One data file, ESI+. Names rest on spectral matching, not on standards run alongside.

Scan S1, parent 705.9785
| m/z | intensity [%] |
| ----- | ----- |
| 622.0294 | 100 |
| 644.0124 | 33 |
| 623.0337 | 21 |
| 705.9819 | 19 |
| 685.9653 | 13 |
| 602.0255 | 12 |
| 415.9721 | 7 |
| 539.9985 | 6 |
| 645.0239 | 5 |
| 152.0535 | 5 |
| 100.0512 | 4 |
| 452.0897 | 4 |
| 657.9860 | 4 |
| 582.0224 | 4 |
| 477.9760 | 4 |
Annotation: Level 4: C19H22FNO20S2 | [M+K]+. It comes off at 0.3 min.
Peak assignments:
- m/z 622.0294 C19H21KNO20+ (HFS2 lost)
- m/z 644.0124 C19H22FKO19S+•
- m/z 705.9819 C19H22FKNO20S2+ (precursor)

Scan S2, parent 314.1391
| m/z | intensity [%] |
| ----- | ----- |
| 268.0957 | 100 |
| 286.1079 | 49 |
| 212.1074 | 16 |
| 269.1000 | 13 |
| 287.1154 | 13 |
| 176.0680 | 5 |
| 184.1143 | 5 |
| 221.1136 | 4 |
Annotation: Ion formula C18H20NO4+; adduct and structure open. Likely class: Coumarins and derivatives. Estimated probability 1.00. It comes off at 7.8 min.
Peak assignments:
- m/z 212.1074 C14H14NO+
- m/z 268.0957 C16H14NO3+ (C2H6O lost)
- m/z 286.1079 C16H16NO4+ (C2H4 lost)
- m/z 287.1154 C16H17NO4+•

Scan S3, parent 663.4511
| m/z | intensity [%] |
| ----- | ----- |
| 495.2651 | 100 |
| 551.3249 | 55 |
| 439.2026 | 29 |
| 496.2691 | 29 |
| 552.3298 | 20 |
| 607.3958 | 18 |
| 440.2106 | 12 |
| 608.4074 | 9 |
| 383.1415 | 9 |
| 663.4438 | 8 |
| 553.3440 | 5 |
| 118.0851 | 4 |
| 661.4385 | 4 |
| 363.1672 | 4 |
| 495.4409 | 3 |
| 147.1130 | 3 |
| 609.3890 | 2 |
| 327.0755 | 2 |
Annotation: C42H63O4P, seen as [M+H]+. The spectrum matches Tris(2,4-di-tert-butylphenyl)phosphate, CC(C)(C)c1ccc(OP(=O)(Oc2ccc(C(C)(C)C)cc2C(C)(C)C)Oc2ccc(C(C)(C)C)cc2C(C)(C)C)c(C(C)(C)C)c1 (MSI level 2). Belongs to Organic phosphoric acids and derivatives. It comes off at 11.1 min.
Peak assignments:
- m/z 383.1415 C22H24O4P+
- m/z 439.2026 C26H32O4P+
- m/z 440.2106 C26H33O4P+•
- m/z 495.2651 C30H40O4P+

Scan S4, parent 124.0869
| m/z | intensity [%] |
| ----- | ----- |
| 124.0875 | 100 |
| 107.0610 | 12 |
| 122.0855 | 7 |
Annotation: C6H10N3+; most likely C6H9N3 as [M+H]+. No structure assigned. Estimated probability 0.97. It comes off at 13.0 min.
Peak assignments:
- m/z 107.0610 C6H7N2+ (NH3 lost)
Possible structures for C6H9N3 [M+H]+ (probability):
- 27% benzene-1,3,5-triamine, Nc1cc(N)cc(N)c1
- 7% benzene-1,2,4-triamine, Nc1ccc(N)c(N)c1
- 4% 2-amino-4,6-dimethylpyrimidine, Cc1cc(C)nc(N)n1
- 62% not listed

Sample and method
MS platform: maXis
Sample: method: C18 reversed phase, maXis Q-TOF, ESI positive; run type: blank
Project: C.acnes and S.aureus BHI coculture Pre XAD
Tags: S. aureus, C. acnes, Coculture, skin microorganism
